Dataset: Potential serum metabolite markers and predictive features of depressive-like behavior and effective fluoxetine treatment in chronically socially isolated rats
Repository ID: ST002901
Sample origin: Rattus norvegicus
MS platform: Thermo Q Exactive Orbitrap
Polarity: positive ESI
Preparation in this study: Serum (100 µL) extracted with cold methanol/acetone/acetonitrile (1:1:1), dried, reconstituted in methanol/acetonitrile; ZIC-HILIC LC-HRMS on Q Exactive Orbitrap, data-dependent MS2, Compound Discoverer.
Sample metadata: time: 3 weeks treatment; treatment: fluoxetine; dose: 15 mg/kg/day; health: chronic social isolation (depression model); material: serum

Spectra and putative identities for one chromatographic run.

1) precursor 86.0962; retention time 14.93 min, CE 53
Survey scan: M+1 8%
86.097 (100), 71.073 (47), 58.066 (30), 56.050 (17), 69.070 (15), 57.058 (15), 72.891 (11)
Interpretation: Composition C5H12N+; not identified further.
Peak assignments: 56.050 C3H6N+ (loss of C2H6) | 58.066 C3H8N+ (loss of C2H4) | 69.070 C5H9+ (loss of NH3) | 86.097 C5H12N+ (precursor)

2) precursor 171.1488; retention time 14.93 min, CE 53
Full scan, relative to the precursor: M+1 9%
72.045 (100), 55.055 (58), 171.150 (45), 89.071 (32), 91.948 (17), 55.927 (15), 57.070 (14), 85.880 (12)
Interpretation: Ion C9H19N2O+, likely [M+H]+ of C9H18N2O; structure open.
Candidates for C9H18N2O [M+H]+, with the chance of each: 3-Cyclohexyl-1,1-dimethylurea, CN(C)C(=O)NC1CCCCC1, p=0.32 | N,N,4,4,6-pentamethyl-5,6-dihydro-1,3-oxazin-2-amine, CC1CC(C)(C)N=C(N(C)C)O1, p=0.05 | none of these, p=0.63
Peak assignments: 55.055 C4H7+ (loss of C5H12N2O) | 57.070 C4H9+ (loss of C5H10N2O) | 72.045 C3H6NO+ (loss of C6H13N) | 89.071 C3H9N2O+ (loss of C6H10) | 171.150 C9H19N2O+ (precursor)

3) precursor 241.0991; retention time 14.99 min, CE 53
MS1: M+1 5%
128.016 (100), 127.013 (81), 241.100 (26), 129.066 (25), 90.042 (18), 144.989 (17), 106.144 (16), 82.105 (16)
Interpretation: Not annotated.

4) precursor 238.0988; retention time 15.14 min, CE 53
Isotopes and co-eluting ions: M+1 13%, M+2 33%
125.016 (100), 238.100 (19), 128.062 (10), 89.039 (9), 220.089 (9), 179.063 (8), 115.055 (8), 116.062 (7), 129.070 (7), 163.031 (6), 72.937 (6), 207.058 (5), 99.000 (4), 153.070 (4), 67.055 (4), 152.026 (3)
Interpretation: Level 2: Ketamine | C13H16ClNO | [M+H]+ | CNC1(c2ccccc2Cl)CCCCC1=O. Class: Benzenoids / Benzene and substituted derivatives.
Peak assignments: 67.055 C5H7+ (loss of C8H10ClNO) | 89.039 C7H5+ (loss of C6H12ClNO) | 99.000 C5H4Cl+ (loss of C8H13NO) | 115.055 C9H7+ (loss of C4H10ClNO) | 125.016 C7H6Cl+ chlorobenzyl | 128.062 C10H8+• | 129.070 C10H9+ (loss of C3H8ClNO) | 152.026 C8H7ClN+ (loss of C5H10O) | 163.031 C10H8Cl+ (loss of C3H9NO) | 238.100 C13H17ClNO+ (precursor)

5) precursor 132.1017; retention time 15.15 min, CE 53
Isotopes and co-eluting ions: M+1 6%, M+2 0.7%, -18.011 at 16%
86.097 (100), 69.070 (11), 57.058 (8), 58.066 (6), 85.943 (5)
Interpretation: Ion C6H14NO2+, likely [M+H]+ of C6H13NO2; structure open. Likely class: Carboxylic acids and derivatives.
Candidates for C6H13NO2 [M+H]+, with the chance of each: Isoleucine, CCC(C)C(N)C(=O)O, p=0.18 | none of these, p=0.82
Peak assignments: 58.066 C3H8N+ (loss of C3H6O2) | 69.070 C5H9+ (loss of CH5NO2) | 86.097 C5H12N+ (loss of CH2O2)

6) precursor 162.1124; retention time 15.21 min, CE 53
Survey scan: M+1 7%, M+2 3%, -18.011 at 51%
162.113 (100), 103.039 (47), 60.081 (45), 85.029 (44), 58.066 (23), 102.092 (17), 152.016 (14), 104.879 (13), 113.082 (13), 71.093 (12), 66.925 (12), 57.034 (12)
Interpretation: Composition C7H16NO3+; not identified further.
Peak assignments: 57.034 C3H5O+ (loss of C4H11NO2) | 58.066 C3H8N+ (loss of C4H8O3) | 60.081 C3H10N+ (loss of C4H6O3) | 85.029 C4H5O2+ (loss of C3H11NO) | 102.092 C5H12NO+ (loss of C2H4O2) | 103.039 C4H7O3+ (loss of C3H9N) | 162.113 C7H16NO3+ (precursor)

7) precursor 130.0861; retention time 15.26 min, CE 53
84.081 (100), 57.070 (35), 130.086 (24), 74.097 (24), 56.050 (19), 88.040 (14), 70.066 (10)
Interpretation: Composition C6H12NO2+; not identified further. Likely class: Carboxylic acids and derivatives. Possibly formed in the source.
Peak assignments: 56.050 C3H6N+ (loss of C3H6O2) | 57.070 C4H9+ (loss of C2H3NO2) | 70.066 C4H8N+ (loss of C2H4O2) | 74.097 C4H12N+ (loss of C2O2) | 84.081 C5H10N+ (loss of CH2O2) | 88.040 C3H6NO2+ (loss of C3H6) | 130.086 C6H12NO2+ (precursor)

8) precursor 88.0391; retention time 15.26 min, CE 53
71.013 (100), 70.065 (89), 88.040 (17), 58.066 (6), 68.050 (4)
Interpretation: Composition C3H6NO2+; not identified further.
Peak assignments: 71.013 C3H3O2+ (loss of NH3) | 88.040 C3H6NO2+ (precursor)

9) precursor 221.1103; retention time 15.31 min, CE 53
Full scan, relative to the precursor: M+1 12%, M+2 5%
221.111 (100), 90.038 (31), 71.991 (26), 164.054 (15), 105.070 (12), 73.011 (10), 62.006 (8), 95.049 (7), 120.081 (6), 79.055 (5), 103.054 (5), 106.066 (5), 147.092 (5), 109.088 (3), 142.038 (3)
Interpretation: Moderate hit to Xylazine, Cc1cccc(C)c1NC1=NCCCS1; C12H16N2S as [M+H]+. The formula is firmer than the structure. Belongs to Benzenoids / Benzene and substituted derivatives.
Peak assignments: 62.006 CH4NS+ (loss of C11H13N) | 71.991 C2H2NS+ (loss of C10H15N) | 73.011 C3H5S+ (loss of C9H12N2) | 90.038 C3H8NS+ (loss of C9H9N) | 103.054 C8H7+ (loss of C4H10N2S) | 105.070 C8H9+ (loss of C4H8N2S) | 106.066 C7H8N+ (loss of C5H9NS) | 120.081 C8H10N+ (loss of C4H7NS) | 147.092 C9H11N2+ (loss of C3H6S) | 164.054 C9H10NS+ (loss of C3H7N) | 221.111 C12H17N2S+ (precursor)

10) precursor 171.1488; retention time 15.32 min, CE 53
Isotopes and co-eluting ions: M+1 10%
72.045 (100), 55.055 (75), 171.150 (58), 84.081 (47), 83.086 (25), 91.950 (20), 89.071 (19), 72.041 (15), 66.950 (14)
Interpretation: Ion C9H19N2O+, likely [M+H]+ of C9H18N2O; structure open.
Candidates for C9H18N2O [M+H]+, with the chance of each: 3-Cyclohexyl-1,1-dimethylurea, CN(C)C(=O)NC1CCCCC1, p=0.27 | none of these, p=0.73
Peak assignments: 55.055 C4H7+ (loss of C5H12N2O) | 72.045 C3H6NO+ (loss of C6H13N) | 83.086 C6H11+ (loss of C3H8N2O) | 84.081 C5H10N+ (loss of C4H9NO) | 89.071 C3H9N2O+ (loss of C6H10) | 171.150 C9H19N2O+ (precursor)

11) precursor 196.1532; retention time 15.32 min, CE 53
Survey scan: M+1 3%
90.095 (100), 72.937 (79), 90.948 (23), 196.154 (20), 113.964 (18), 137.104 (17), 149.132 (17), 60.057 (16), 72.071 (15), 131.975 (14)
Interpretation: Not annotated.

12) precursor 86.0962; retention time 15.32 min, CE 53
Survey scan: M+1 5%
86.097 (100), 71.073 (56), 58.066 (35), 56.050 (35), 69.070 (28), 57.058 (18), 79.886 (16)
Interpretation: Composition C5H12N+; not identified further.
Peak assignments: 56.050 C3H6N+ (loss of C2H6) | 58.066 C3H8N+ (loss of C2H4) | 69.070 C5H9+ (loss of NH3) | 86.097 C5H12N+ (precursor)

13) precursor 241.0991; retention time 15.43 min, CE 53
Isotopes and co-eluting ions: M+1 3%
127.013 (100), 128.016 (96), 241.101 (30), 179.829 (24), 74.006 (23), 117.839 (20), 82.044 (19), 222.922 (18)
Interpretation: No confident match or formula.

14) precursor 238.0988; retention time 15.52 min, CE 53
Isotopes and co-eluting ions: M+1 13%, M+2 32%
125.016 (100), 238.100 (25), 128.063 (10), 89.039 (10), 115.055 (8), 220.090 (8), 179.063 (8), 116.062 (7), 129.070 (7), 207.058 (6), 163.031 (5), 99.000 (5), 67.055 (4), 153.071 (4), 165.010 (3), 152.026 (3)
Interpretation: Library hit: Ketamine; C13H16ClNO; [M+H]+; c1(C2(NC)CCCCC2=O)ccccc1Cl. Class: Benzenoids > Benzene and substituted derivatives.
Peak assignments: 67.055 C5H7+ (loss of C8H10ClNO) | 89.039 C7H5+ (loss of C6H12ClNO) | 99.000 C5H4Cl+ (loss of C8H13NO) | 115.055 C9H7+ (loss of C4H10ClNO) | 125.016 C7H6Cl+ chlorobenzyl | 128.063 C10H8+• | 129.070 C10H9+ (loss of C3H8ClNO) | 152.026 C8H7ClN+ (loss of C5H10O) | 163.031 C10H8Cl+ (loss of C3H9NO) | 165.010 C9H6ClO+ (loss of C4H11N) | 238.100 C13H17ClNO+ (precursor)

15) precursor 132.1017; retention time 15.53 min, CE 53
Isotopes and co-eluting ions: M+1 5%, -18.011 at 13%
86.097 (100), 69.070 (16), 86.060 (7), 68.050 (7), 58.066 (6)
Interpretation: Composition C6H14NO2+; not identified further. Likely class: Carboxylic acids and derivatives.
Peak assignments: 58.066 C3H8N+ (loss of C3H6O2) | 68.050 C4H6N+ (loss of C2H8O2) | 69.070 C5H9+ (loss of CH5NO2) | 86.060 C4H8NO+ (loss of C2H6O) | 86.097 C5H12N+ (loss of CH2O2)

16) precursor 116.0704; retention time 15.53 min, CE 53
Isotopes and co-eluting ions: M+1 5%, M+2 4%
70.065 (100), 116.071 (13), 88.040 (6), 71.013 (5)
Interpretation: Ion C5H10NO2+, likely [M+H]+ of C5H9NO2; structure open. Likely class: Carboxylic acids and derivatives.
Candidates for C5H9NO2 [M+H]+, with the chance of each: Proline, O=C(O)C1CCCN1, p=0.41 | none of these, p=0.59
Peak assignments: 70.065 C4H8N+ (loss of CH2O2) | 71.013 C3H3O2+ (loss of C2H7N) | 88.040 C3H6NO2+ (loss of C2H4) | 116.071 C5H10NO2+ (precursor)

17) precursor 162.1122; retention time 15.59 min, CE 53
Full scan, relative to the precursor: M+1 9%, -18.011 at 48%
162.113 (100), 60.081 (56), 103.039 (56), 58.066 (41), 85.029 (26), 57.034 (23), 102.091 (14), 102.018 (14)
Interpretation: Composition C7H16NO3+; not identified further. Likely class: Organonitrogen compounds.
Peak assignments: 57.034 C3H5O+ (loss of C4H11NO2) | 58.066 C3H8N+ (loss of C4H8O3) | 60.081 C3H10N+ (loss of C4H6O3) | 85.029 C4H5O2+ (loss of C3H11NO) | 102.091 C5H12NO+ (loss of C2H4O2) | 103.039 C4H7O3+ (loss of C3H9N) | 162.113 C7H16NO3+ (precursor)

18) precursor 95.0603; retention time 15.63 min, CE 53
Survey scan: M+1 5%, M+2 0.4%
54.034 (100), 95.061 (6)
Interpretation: Composition C5H7N2+; not identified further.
Peak assignments: 54.034 C3H4N+ (loss of C2H3N) | 95.061 C5H7N2+ (precursor)

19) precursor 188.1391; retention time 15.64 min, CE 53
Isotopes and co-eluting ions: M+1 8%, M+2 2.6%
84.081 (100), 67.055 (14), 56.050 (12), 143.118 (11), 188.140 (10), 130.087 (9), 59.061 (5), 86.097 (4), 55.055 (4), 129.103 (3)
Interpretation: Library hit: NIL; C8H17N3O2; [M+H]+; CC(N)=NCCCCC(N)C(=O)O. Compound class: Carboxylic acids and derivatives.
Peak assignments: 55.055 C4H7+ (loss of C4H11N3O2) | 59.061 C2H7N2+ (loss of C6H11NO2) | 67.055 C5H7+ (loss of C3H11N3O2) | 84.081 C5H10N+ (loss of C3H8N2O2) | 86.097 C5H12N+ (loss of C3H6N2O2) | 130.087 C6H12NO2+ from *CCCCC(N)C(=O)O | 143.118 C7H15N2O+ (loss of CH3NO) | 188.140 C8H18N3O2+ (precursor)

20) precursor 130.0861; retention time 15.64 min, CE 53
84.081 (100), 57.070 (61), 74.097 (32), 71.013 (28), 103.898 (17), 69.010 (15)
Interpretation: Composition C6H12NO2+; not identified further. Possibly formed in the source.
Peak assignments: 57.070 C4H9+ (loss of C2H3NO2) | 71.013 C3H3O2+ (loss of C3H9N) | 74.097 C4H12N+ (loss of C2O2) | 84.081 C5H10N+ (loss of CH2O2)

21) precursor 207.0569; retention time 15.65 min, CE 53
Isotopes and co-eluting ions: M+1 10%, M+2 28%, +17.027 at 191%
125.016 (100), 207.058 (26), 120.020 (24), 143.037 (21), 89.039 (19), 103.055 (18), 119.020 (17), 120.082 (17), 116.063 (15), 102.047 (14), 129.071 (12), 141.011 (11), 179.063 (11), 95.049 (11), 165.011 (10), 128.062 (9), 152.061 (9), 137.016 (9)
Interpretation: The ion is best explained as C12H12ClO+.
Peak assignments: 89.039 C7H5+ (loss of C5H7ClO) | 95.049 C6H7O+ (loss of C6H5Cl) | 102.047 C8H6+• | 103.055 C8H7+ (loss of C4H5ClO) | 116.063 C9H8+• | 125.016 C7H6Cl+ (loss of C5H6O) | 129.071 C10H9+ (loss of C2H3ClO) | 137.016 C8H6Cl+ (loss of C4H6O) | 141.011 C7H6ClO+ (loss of C5H6) | 165.011 C9H6ClO+ (loss of C3H6) | 179.063 C11H12Cl+ (loss of CO) | 207.058 C12H12ClO+ (precursor)

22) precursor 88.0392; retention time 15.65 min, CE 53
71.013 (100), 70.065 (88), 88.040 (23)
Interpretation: Composition C3H6NO2+; not identified further.
Peak assignments: 71.013 C3H3O2+ (loss of NH3) | 88.040 C3H6NO2+ (precursor)

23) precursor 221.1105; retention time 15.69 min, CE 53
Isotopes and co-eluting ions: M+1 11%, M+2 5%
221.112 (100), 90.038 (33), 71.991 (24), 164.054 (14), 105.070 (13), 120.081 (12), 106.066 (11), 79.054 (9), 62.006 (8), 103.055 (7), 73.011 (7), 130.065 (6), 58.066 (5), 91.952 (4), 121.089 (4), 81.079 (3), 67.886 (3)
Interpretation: [M+H]+, C12H16N2S, Cc1cccc(C)c1NC1=NCCCS1, Xylazine [level 2]. Belongs to Benzene and substituted derivatives.
Peak assignments: 58.066 C3H8N+ (loss of C9H9NS) | 62.006 CH4NS+ (loss of C11H13N) | 71.991 C2H2NS+ (loss of C10H15N) | 73.011 C3H5S+ (loss of C9H12N2) | 90.038 C3H8NS+ (loss of C9H9N) | 103.055 C8H7+ (loss of C4H10N2S) | 105.070 C8H9+ from *c1c(C)cccc1C | 106.066 C7H8N+ (loss of C5H9NS) | 120.081 C8H10N+ from *Nc1c(C)cccc1C | 121.089 C8H11N+• | 130.065 C9H8N+ (loss of C3H9NS) | 164.054 C9H10NS+ (loss of C3H7N) | 221.112 C12H17N2S+ (precursor)

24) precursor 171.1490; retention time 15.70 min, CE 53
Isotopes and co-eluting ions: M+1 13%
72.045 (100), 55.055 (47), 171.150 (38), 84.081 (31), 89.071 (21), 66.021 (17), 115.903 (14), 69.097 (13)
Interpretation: Ion C9H19N2O+, likely [M+H]+ of C9H18N2O; structure open.
Peak assignments: 55.055 C4H7+ (loss of C5H12N2O) | 72.045 C3H6NO+ (loss of C6H13N) | 84.081 C5H10N+ (loss of C4H9NO) | 89.071 C3H9N2O+ (loss of C6H10) | 171.150 C9H19N2O+ (precursor)

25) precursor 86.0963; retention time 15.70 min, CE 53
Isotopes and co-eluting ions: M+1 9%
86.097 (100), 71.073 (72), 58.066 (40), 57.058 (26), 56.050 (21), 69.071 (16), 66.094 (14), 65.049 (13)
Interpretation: Composition C5H12N+; not identified further.
Peak assignments: 56.050 C3H6N+ (loss of C2H6) | 58.066 C3H8N+ (loss of C2H4) | 69.071 C5H9+ (loss of NH3) | 86.097 C5H12N+ (precursor)

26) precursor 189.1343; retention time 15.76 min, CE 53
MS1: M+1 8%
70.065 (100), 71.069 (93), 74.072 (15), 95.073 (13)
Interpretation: Ion C7H17N4O2+, likely [M+H]+ of C7H16N4O2; structure open. Likely class: Carboxylic acids and derivatives.
Candidates for C7H16N4O2 [M+H]+, with the chance of each: Targinine, CNC(=N)NCCCC(N)C(=O)O, p=0.38 | N(5)-methyl-arginine, CN(CCCC(N)C(=O)O)C(=N)N, p=0.13 | none of these, p=0.49
Peak assignments: 70.065 C4H8N+ (loss of C3H9N3O2)

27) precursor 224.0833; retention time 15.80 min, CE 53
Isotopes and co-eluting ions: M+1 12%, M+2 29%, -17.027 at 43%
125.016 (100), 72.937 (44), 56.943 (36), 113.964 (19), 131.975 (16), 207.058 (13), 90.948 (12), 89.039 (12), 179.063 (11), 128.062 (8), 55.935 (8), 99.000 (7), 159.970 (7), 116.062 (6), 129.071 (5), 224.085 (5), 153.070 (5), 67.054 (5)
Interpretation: Composition C12H15ClNO+; not identified further. Likely class: Benzene and substituted derivatives.
Peak assignments: 67.054 C5H7+ (loss of C7H8ClNO) | 89.039 C7H5+ (loss of C5H10ClNO) | 99.000 C5H4Cl+ (loss of C7H11NO) | 125.016 C7H6Cl+ (loss of C5H9NO) | 129.071 C10H9+ (loss of C2H6ClNO) | 179.063 C11H12Cl+ (loss of CH3NO) | 207.058 C12H12ClO+ (loss of NH3) | 224.085 C12H15ClNO+ (precursor)

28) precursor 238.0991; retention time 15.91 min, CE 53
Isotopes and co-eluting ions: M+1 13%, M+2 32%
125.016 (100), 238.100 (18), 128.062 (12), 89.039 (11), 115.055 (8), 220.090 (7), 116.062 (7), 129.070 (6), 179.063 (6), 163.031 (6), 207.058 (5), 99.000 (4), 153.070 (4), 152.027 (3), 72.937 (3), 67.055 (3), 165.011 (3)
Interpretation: [M+H]+ of Ketamine (C13H16ClNO); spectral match. CNC1(c2ccccc2Cl)CCCCC1=O. Class: Benzenoids / Benzene and substituted derivatives.
Peak assignments: 67.055 C5H7+ (loss of C8H10ClNO) | 89.039 C7H5+ (loss of C6H12ClNO) | 99.000 C5H4Cl+ (loss of C8H13NO) | 115.055 C9H7+ (loss of C4H10ClNO) | 125.016 C7H6Cl+ chlorobenzyl | 128.062 C10H8+• | 129.070 C10H9+ (loss of C3H8ClNO) | 152.027 C8H7ClN+ (loss of C5H10O) | 163.031 C10H8Cl+ (loss of C3H9NO) | 165.011 C9H6ClO+ (loss of C4H11N) | 238.100 C13H17ClNO+ (precursor)

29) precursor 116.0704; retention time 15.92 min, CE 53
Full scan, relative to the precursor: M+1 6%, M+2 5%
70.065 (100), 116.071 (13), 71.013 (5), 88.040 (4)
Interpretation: Ion C5H10NO2+, likely [M+H]+ of C5H9NO2; structure open. Likely class: Carboxylic acids and derivatives.
Candidates for C5H9NO2 [M+H]+, with the chance of each: Proline, O=C(O)C1CCCN1, p=0.41 | none of these, p=0.59
Peak assignments: 70.065 C4H8N+ (loss of CH2O2) | 71.013 C3H3O2+ (loss of C2H7N) | 116.071 C5H10NO2+ (precursor)
